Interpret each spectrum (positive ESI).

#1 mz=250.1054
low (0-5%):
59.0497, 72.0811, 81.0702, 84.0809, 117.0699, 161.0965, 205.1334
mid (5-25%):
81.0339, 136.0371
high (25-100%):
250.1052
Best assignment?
C11H17NNaO4+; most likely C11H17NO4 as [M+Na]+. No structure assigned. (p = 0.93). Observed at 169 s.
Assigned peaks: 59.0497 = C3H7O+ | 72.0811 = C4H10N+ | 81.0339 = C5H5O+ | 81.0702 = C6H9+ | 84.0809 = C5H10N+ | 117.0699 = C9H9+ | 136.0371 = C5H7NNaO2+ | 161.0965 = C11H13O+ | 250.1052 = precursor

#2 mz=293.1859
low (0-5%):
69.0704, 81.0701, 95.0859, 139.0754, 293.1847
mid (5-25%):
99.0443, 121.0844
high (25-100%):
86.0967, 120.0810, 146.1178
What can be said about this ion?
C16H25N2O3+; most likely C16H24N2O3 as [M+H]+. No structure assigned. (p = 0.97). Observed at 172 s.
Ranked candidates for C16H24N2O3 [M+H]+: 0.20 COC(=O)C(CC(C)C)NC(=O)C(N)Cc1ccccc1 | 0.80 something else
Assigned peaks: 69.0704 = C5H9+ | 86.0967 = C5H12N+ | 95.0859 = C7H11+ | 99.0443 = C5H7O2+ | 146.1178 = C7H16NO2+ | 293.1847 = precursor

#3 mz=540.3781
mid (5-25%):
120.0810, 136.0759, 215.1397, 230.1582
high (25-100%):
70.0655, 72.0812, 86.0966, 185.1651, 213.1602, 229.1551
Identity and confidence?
C27H50N5O6+; most likely C27H49N5O6 as [M+H]+. No structure assigned. (p = 0.99). Observed at 173 s.
Assigned peaks: 70.0655 = C4H8N+ | 72.0812 = C4H10N+ | 86.0966 = C5H12N+ | 136.0759 = C8H10NO+ | 185.1651 = C10H21N2O+ | 213.1602 = C11H21N2O2+ | 215.1397 = C10H19N2O3+ | 229.1551 = C11H21N2O3+

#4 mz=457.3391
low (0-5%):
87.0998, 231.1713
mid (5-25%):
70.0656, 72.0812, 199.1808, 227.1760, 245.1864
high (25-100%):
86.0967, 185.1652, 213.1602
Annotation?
C23H45N4O5+; most likely C23H44N4O5 as [M+H]+. No structure assigned. (p = 1.00). Observed at 173 s.
Assigned peaks: 70.0656 = C4H8N+ | 72.0812 = C4H10N+ | 86.0967 = C5H12N+ | 185.1652 = C10H21N2O+ | 199.1808 = C11H23N2O+ | 213.1602 = C11H21N2O2+ | 227.1760 = C12H23N2O2+ | 231.1713 = C11H23N2O3+ | 245.1864 = C12H25N2O3+

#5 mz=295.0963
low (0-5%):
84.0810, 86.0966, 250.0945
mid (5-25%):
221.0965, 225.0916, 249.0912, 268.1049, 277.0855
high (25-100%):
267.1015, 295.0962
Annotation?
The ion is C18H15O4+. (p = 1.00). Observed at 174 s.
Assigned peaks: 221.0965 = C16H13O+ | 225.0916 = C15H13O2+ | 249.0912 = C17H13O2+ | 267.1015 = C17H15O3+ | 277.0855 = C18H13O3+ | 295.0962 = precursor

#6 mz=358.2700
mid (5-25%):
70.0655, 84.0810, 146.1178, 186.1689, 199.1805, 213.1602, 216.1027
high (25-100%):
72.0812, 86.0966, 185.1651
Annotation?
C18H36N3O4+; most likely C18H35N3O4 as [M+H]+. No structure assigned. Class: Polypeptides. (p = 0.95). Observed at 177 s.
Assigned peaks: 70.0655 = C4H8N+ | 72.0812 = C4H10N+ | 84.0810 = C5H10N+ | 86.0966 = C5H12N+ | 146.1178 = C7H16NO2+ | 185.1651 = C10H21N2O+ | 199.1805 = C11H23N2O+ | 213.1602 = C11H21N2O2+

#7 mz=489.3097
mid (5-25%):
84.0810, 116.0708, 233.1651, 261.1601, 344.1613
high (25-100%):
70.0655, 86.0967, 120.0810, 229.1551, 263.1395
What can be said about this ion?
C26H41N4O5+; most likely C26H40N4O5 as [M+H]+. No structure assigned. (p = 0.95). Observed at 178 s.
Assigned peaks: 70.0655 = C4H8N+ | 84.0810 = C5H10N+ | 86.0967 = C5H12N+ | 116.0708 = C5H10NO2+ | 229.1551 = C11H21N2O3+ | 233.1651 = C14H21N2O+ | 261.1601 = C15H21N2O2+ | 263.1395 = C14H19N2O3+ | 344.1613 = C18H22N3O4+

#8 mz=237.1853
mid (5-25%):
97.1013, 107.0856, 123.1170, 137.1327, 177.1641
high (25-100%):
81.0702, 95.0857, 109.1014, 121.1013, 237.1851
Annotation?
C15H25O2+; most likely C15H24O2 as [M+H]+. No structure assigned. (p = 0.87). Observed at 178 s.
Assigned peaks: 81.0702 = C6H9+ | 95.0857 = C7H11+ | 97.1013 = C7H13+ | 107.0856 = C8H11+ | 109.1014 = C8H13+ | 121.1013 = C9H13+ | 123.1170 = C9H15+ | 137.1327 = C10H17+ | 177.1641 = C13H21+ | 237.1851 = precursor

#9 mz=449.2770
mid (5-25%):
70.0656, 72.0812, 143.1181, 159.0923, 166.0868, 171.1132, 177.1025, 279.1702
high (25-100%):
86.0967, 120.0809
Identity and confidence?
C23H37N4O5+; most likely C23H36N4O5 as [M+H]+. No structure assigned. Class: Polypeptides. (p = 0.96). Observed at 179 s.
Assigned peaks: 70.0656 = C4H8N+ | 72.0812 = C4H10N+ | 86.0967 = C5H12N+ | 143.1181 = C7H15N2O+ | 159.0923 = C10H11N2+ | 166.0868 = C9H12NO2+ | 171.1132 = C8H15N2O2+ | 177.1025 = C10H13N2O+ | 279.1702 = C15H23N2O3+

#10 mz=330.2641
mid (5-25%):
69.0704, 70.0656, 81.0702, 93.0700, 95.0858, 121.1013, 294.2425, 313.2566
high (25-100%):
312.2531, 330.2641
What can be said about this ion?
C18H36NO4+; most likely C18H35NO4 as [M+H]+. No structure assigned. (p = 0.81). Observed at 179 s.
Assigned peaks: 69.0704 = C5H9+ | 70.0656 = C4H8N+ | 81.0702 = C6H9+ | 93.0700 = C7H9+ | 95.0858 = C7H11+ | 121.1013 = C9H13+ | 294.2425 = C18H32NO2+ | 312.2531 = C18H34NO3+ | 330.2641 = precursor

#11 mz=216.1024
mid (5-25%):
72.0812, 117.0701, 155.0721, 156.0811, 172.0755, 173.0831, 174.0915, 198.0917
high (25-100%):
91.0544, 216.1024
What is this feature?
The ion is C13H14NO2+. (p = 0.99). Observed at 181 s.
Assigned peaks: 91.0544 = C7H7+ | 117.0701 = C9H9+ | 155.0721 = C11H9N+• | 156.0811 = C11H10N+ | 172.0755 = C11H10NO+ | 173.0831 = C11H11NO+• | 174.0915 = C11H12NO+ | 198.0917 = C13H12NO+ | 216.1024 = precursor

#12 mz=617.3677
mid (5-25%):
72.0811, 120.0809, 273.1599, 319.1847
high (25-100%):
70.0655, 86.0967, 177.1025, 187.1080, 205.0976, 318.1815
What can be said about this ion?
C31H49N6O7+; most likely C31H48N6O7 as [M+H]+. No structure assigned. Class: Polypeptides. (p = 0.96). Observed at 181 s.
Assigned peaks: 70.0655 = C4H8N+ | 72.0811 = C4H10N+ | 86.0967 = C5H12N+ | 177.1025 = C10H13N2O+ | 187.1080 = C8H15N2O3+ | 205.0976 = C11H13N2O2+ | 273.1599 = C16H21N2O2+ | 318.1815 = C17H24N3O3+

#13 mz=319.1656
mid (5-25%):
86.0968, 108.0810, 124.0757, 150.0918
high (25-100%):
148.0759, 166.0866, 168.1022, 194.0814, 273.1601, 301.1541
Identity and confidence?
C17H23N2O4+; most likely C17H22N2O4 as [M+H]+. No structure assigned. (p = 0.93). Observed at 181 s.
Assigned peaks: 86.0968 = C5H12N+ | 108.0810 = C7H10N+ | 124.0757 = C7H10NO+ | 148.0759 = C9H10NO+ | 150.0918 = C9H12NO+ | 166.0866 = C9H12NO2+ | 168.1022 = C9H14NO2+ | 194.0814 = C10H12NO3+ | 273.1601 = C16H21N2O2+ | 301.1541 = C17H21N2O3+

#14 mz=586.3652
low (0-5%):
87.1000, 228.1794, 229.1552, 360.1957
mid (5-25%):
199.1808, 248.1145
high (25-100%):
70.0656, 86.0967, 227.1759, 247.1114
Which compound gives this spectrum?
C28H52N5O6S+; most likely C28H51N5O6S as [M+H]+. No structure assigned. (p = 0.99). Observed at 183 s.
Assigned peaks: 70.0656 = C4H8N+ | 86.0967 = C5H12N+ | 199.1808 = C11H23N2O+ | 227.1759 = C12H23N2O2+

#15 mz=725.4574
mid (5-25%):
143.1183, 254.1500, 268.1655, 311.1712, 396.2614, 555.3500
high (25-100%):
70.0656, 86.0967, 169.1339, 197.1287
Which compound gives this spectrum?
C34H61N8O9+; most likely C34H60N8O9 as [M+H]+. No structure assigned. (p = 0.97). Observed at 184 s.
Assigned peaks: 70.0656 = C4H8N+ | 86.0967 = C5H12N+ | 143.1183 = C7H15N2O+ | 169.1339 = C9H17N2O+ | 197.1287 = C10H17N2O2+ | 254.1500 = C12H20N3O3+ | 268.1655 = C13H22N3O3+

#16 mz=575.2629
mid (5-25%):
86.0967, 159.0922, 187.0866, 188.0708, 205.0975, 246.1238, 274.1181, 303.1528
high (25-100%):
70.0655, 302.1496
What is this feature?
The ion is C30H35N6O6+. Class: Polypeptides. (p = 0.98). Observed at 184 s.
Assigned peaks: 70.0655 = C4H8N+ | 86.0967 = C5H12N+ | 159.0922 = C10H11N2+ | 187.0866 = C11H11N2O+ | 188.0708 = C11H10NO2+ | 205.0975 = C11H13N2O2+ | 246.1238 = C13H16N3O2+ | 274.1181 = C14H16N3O3+ | 302.1496 = C16H20N3O3+

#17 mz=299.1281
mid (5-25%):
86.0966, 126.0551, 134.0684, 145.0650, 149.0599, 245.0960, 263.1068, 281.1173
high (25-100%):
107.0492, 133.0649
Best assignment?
Enterolactone, C18H18O4, [M+H]+, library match (level 2). SMILES O=C1OCC(Cc2cccc(O)c2)C1Cc1cccc(O)c1. Observed at 185 s.
Assigned peaks: 107.0492 = C7H7O+ | 133.0649 = C9H9O+ | 145.0650 = C10H9O+ | 149.0599 = C9H9O2+ | 245.0960 = C18H13O+ | 263.1068 = C18H15O2+ | 281.1173 = C18H17O3+

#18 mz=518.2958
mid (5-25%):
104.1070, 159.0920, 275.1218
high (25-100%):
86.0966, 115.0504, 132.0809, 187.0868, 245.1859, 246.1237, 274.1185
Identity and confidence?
C26H40N5O6+; most likely C26H39N5O6 as [M+H]+. No structure assigned. (p = 1.00). Observed at 187 s.
Assigned peaks: 86.0966 = C5H12N+ | 104.1070 = C5H14NO+ | 115.0504 = C4H7N2O2+ | 132.0809 = C9H10N+ | 159.0920 = C10H11N2+ | 187.0868 = C11H11N2O+ | 245.1859 = C12H25N2O3+ | 246.1237 = C13H16N3O2+ | 274.1185 = C14H16N3O3+

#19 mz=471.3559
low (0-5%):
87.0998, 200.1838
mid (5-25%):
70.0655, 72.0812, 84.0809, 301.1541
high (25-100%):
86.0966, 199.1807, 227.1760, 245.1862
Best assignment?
C24H47N4O5+; most likely C24H46N4O5 as [M+H]+. No structure assigned. (p = 0.96). Observed at 187 s.
Assigned peaks: 70.0655 = C4H8N+ | 72.0812 = C4H10N+ | 84.0809 = C5H10N+ | 86.0966 = C5H12N+ | 199.1807 = C11H23N2O+ | 227.1760 = C12H23N2O2+ | 245.1862 = C12H25N2O3+

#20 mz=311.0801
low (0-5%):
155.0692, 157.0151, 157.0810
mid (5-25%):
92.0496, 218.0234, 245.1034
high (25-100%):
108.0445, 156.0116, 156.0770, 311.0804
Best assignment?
[M+H]+ of Sulfadimethoxine (C12H14N4O4S); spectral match. COc1cc(NS(=O)(=O)c2ccc(N)cc2)nc(OC)n1 Could also be Sulfadoxine (COc1ncnc(NS(=O)(=O)c2ccc(N)cc2)c1OC). Observed at 188 s.
Assigned peaks: 92.0496 = C6H6N+ | 108.0445 = C6H6NO+ | 156.0116 = C6H6NO2S+ | 156.0770 = C6H10N3O2+ | 218.0234 = C6H8N3O4S+ | 245.1034 = C12H13N4O2+ | 311.0804 = precursor

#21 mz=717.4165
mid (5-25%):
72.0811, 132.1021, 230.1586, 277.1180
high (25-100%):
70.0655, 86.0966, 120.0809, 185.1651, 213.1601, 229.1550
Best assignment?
C36H57N6O9+; most likely C36H56N6O9 as [M+H]+. No structure assigned. (p = 0.99). Observed at 188 s.
Assigned peaks: 70.0655 = C4H8N+ | 72.0811 = C4H10N+ | 86.0966 = C5H12N+ | 132.1021 = C6H14NO2+ | 185.1651 = C10H21N2O+ | 213.1601 = C11H21N2O2+ | 229.1550 = C11H21N2O3+ | 277.1180 = C14H17N2O4+

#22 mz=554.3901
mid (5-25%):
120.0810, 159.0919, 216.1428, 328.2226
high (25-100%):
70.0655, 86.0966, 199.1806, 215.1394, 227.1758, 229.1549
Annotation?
C28H52N5O6+; most likely C28H51N5O6 as [M+H]+. No structure assigned. Class: Polypeptides. (p = 0.97). Observed at 189 s.
Assigned peaks: 70.0655 = C4H8N+ | 86.0966 = C5H12N+ | 159.0919 = C10H11N2+ | 199.1806 = C11H23N2O+ | 215.1394 = C10H19N2O3+ | 227.1758 = C12H23N2O2+ | 229.1549 = C11H21N2O3+ | 328.2226 = C16H30N3O4+

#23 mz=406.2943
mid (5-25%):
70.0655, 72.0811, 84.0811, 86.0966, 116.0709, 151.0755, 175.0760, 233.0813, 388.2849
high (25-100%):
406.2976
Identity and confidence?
Tentative composition C24H40NO4+. (p = 0.79). Observed at 190 s.
Assigned peaks: 70.0655 = C4H8N+ | 72.0811 = C4H10N+ | 84.0811 = C5H10N+ | 86.0966 = C5H12N+ | 116.0709 = C5H10NO2+ | 151.0755 = C9H11O2+ | 175.0760 = C11H11O2+ | 388.2849 = C24H38NO3+ | 406.2976 = precursor

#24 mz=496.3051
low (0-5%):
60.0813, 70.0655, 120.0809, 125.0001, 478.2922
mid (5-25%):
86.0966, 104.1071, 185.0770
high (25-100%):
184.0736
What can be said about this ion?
[M+H]+ of PC 15:0, C23H46NO8P. (p = 0.94). Observed at 192 s.
Assigned peaks: 86.0966 = C5H12N+ | 104.1071 = C5H14NO+ | 125.0001 = C2H6O4P+ | 184.0736 = C5H15NO4P+

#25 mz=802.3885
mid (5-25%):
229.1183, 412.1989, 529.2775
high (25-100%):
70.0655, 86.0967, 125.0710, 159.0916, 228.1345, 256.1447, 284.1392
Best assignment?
C40H52N9O9+; most likely C40H51N9O9 as [M+H]+. No structure assigned. (p = 0.91). Observed at 194 s.
Ranked candidates for C40H51N9O9 [M+H]+: 0.12 CC(C)C(NC(=O)C(CCC(N)=O)NC(=O)C(Cc1c[nH]c2ccccc12)NC(=O)C1CCCN1C(=O)C(Cc1c[nH]c2ccccc12)NC(=O)C(N)CO)C(=O)O (in silico) | 0.88 something else
Assigned peaks: 70.0655 = C4H8N+ | 86.0967 = C5H12N+ | 125.0710 = C6H9N2O+ | 159.0916 = C10H11N2+ | 228.1345 = C10H18N3O3+ | 229.1183 = C10H17N2O4+ | 256.1447 = C15H18N3O+ | 284.1392 = C16H18N3O2+

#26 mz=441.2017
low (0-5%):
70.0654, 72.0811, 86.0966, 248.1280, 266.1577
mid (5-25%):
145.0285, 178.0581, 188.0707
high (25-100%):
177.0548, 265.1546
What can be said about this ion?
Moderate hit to Diferuloyl putrescine, COc1cc(C=CC(=O)NCCCCNC(=O)C=Cc2ccc(O)c(OC)c2)ccc1O; C24H28N2O6 as [M+H]+. The formula is firmer than the structure. Observed at 195 s.
Assigned peaks: 145.0285 = C9H5O2+ | 177.0548 = C10H9O3+ | 248.1280 = C14H18NO3+ | 265.1546 = C14H21N2O3+

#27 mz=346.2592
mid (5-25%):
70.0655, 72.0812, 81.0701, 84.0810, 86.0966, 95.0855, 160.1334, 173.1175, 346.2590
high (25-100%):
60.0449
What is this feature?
The ion is C18H36NO5+. (p = 0.94). Observed at 195 s.
Assigned peaks: 60.0449 = C2H6NO+ | 70.0655 = C4H8N+ | 72.0812 = C4H10N+ | 81.0701 = C6H9+ | 84.0810 = C5H10N+ | 86.0966 = C5H12N+ | 95.0855 = C7H11+ | 160.1334 = C8H18NO2+ | 173.1175 = C9H17O3+ | 346.2590 = precursor

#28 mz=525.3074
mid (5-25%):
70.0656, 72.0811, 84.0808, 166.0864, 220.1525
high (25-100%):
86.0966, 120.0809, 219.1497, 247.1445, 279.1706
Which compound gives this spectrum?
The ion is C29H41N4O5+. (p = 0.99). Observed at 196 s.
Assigned peaks: 70.0656 = C4H8N+ | 72.0811 = C4H10N+ | 84.0808 = C5H10N+ | 86.0966 = C5H12N+ | 166.0864 = C9H12NO2+ | 219.1497 = C13H19N2O+ | 247.1445 = C14H19N2O2+ | 279.1706 = C15H23N2O3+

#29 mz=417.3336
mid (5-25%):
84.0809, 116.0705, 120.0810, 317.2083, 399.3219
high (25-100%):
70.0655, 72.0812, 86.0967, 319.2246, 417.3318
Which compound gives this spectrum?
The ion is C22H45N2O5+. (p = 0.99). Observed at 197 s.
Assigned peaks: 70.0655 = C4H8N+ | 72.0812 = C4H10N+ | 84.0809 = C5H10N+ | 86.0967 = C5H12N+ | 116.0705 = C5H10NO2+ | 317.2083 = C15H29N2O5+ | 319.2246 = C15H31N2O5+ | 399.3219 = C22H43N2O4+ | 417.3318 = precursor

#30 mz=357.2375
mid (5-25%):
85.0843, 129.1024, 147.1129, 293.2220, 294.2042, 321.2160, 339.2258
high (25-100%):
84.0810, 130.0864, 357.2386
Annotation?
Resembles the [M+H]+ spectrum of FA 12:2 amide of lysine (m/z 325.2486); the precursor differs by +O2. (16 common, 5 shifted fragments) Ion C18H33N2O5+, neutral C18H32N2O5. Reads as two more oxygens. The link is tentative. Observed at 201 s.
Assigned peaks: 84.0810 = C5H10N+ | 129.1024 = C6H13N2O+ | 130.0864 = C6H12NO2+ | 147.1129 = C6H15N2O2+ | 321.2160 = C18H29N2O3+ | 357.2386 = precursor

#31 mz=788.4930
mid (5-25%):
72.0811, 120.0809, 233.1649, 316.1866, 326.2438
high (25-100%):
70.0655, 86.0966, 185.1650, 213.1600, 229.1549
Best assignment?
C40H66N7O9+; most likely C40H65N7O9 as [M+H]+. No structure assigned. (p = 0.98). Observed at 202 s.
Assigned peaks: 70.0655 = C4H8N+ | 72.0811 = C4H10N+ | 86.0966 = C5H12N+ | 185.1650 = C10H21N2O+ | 213.1600 = C11H21N2O2+ | 229.1549 = C11H21N2O3+ | 233.1649 = C14H21N2O+ | 326.2438 = C17H32N3O3+

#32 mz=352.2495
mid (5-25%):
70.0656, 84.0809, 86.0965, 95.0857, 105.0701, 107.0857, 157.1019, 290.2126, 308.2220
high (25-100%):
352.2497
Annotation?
Tentative composition C20H34NO4+. (p = 0.77). Observed at 203 s.
Assigned peaks: 70.0656 = C4H8N+ | 84.0809 = C5H10N+ | 86.0965 = C5H12N+ | 95.0857 = C7H11+ | 105.0701 = C8H9+ | 107.0857 = C8H11+ | 157.1019 = C12H13+ | 290.2126 = C18H28NO2+ | 308.2220 = C18H30NO3+ | 352.2497 = precursor

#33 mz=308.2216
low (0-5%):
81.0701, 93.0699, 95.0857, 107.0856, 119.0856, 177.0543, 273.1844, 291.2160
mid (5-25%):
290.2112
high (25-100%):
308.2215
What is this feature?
The ion is C18H30NO3+. (p = 0.99). Observed at 203 s.
Assigned peaks: 81.0701 = C6H9+ | 93.0699 = C7H9+ | 95.0857 = C7H11+ | 107.0856 = C8H11+ | 119.0856 = C9H11+ | 273.1844 = C18H25O2+ | 290.2112 = C18H28NO2+ | 308.2215 = precursor

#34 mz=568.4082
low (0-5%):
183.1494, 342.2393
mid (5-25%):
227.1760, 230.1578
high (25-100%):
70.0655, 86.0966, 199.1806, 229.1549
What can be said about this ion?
C29H54N5O6+; most likely C29H53N5O6 as [M+H]+. No structure assigned. (p = 0.97). Observed at 204 s.
Assigned peaks: 70.0655 = C4H8N+ | 86.0966 = C5H12N+ | 183.1494 = C10H19N2O+ | 199.1806 = C11H23N2O+ | 227.1760 = C12H23N2O2+ | 229.1549 = C11H21N2O3+

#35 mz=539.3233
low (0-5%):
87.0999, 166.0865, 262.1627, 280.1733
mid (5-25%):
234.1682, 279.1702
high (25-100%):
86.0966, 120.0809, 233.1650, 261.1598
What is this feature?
The ion is C30H43N4O5+. (p = 1.00). Observed at 205 s.
Assigned peaks: 86.0966 = C5H12N+ | 166.0865 = C9H12NO2+ | 233.1650 = C14H21N2O+ | 261.1598 = C15H21N2O2+ | 279.1702 = C15H23N2O3+

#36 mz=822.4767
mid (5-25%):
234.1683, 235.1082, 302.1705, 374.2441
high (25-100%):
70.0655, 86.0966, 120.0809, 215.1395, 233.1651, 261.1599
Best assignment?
C43H64N7O9+; most likely C43H63N7O9 as [M+H]+. No structure assigned. (p = 0.92). Observed at 206 s.
Assigned peaks: 70.0655 = C4H8N+ | 86.0966 = C5H12N+ | 215.1395 = C10H19N2O3+ | 233.1651 = C14H21N2O+ | 235.1082 = C12H15N2O3+ | 261.1599 = C15H21N2O2+ | 302.1705 = C13H24N3O5+ | 374.2441 = C21H32N3O3+

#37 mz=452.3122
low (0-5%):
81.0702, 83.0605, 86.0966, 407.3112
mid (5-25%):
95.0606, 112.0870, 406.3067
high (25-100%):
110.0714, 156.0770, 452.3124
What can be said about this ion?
Level 3: related to FA 18:2 amide of histidine, with +H2O2 (+34.0055 Da). 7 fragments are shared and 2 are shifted. Likely C24H41N3O5, observed as [M+H]+. Most simply two hydroxyls across a double bond, position undetermined. Treat the relationship as a lead only. Observed at 208 s.
Assigned peaks: 81.0702 = C6H9+ | 83.0605 = C4H7N2+ | 95.0606 = C5H7N2+ | 110.0714 = C5H8N3+ | 112.0870 = C5H10N3+ | 156.0770 = C6H10N3O2+ | 406.3067 = C23H40N3O3+ | 452.3124 = precursor

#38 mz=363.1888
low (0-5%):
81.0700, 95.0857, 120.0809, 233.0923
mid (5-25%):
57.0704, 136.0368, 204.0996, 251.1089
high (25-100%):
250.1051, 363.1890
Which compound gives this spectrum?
C17H28N2NaO5+; most likely C17H28N2O5 as [M+Na]+. No structure assigned. Class: Carboxylic acids and derivatives. (p = 0.96). Observed at 210 s.
Assigned peaks: 57.0704 = C4H9+ | 81.0700 = C6H9+ | 95.0857 = C7H11+ | 136.0368 = C5H7NNaO2+ | 204.0996 = C10H15NNaO2+ | 250.1051 = C11H17NNaO4+ | 363.1890 = precursor

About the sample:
Organism: Mus musculus
Instrument: Q Exactive
Strain: C57BL/6N
Method: C18 UHPLC, Q Exactive, positive mode
Material: feces
Title: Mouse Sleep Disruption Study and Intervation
Tags: Sleep Disruption
Repository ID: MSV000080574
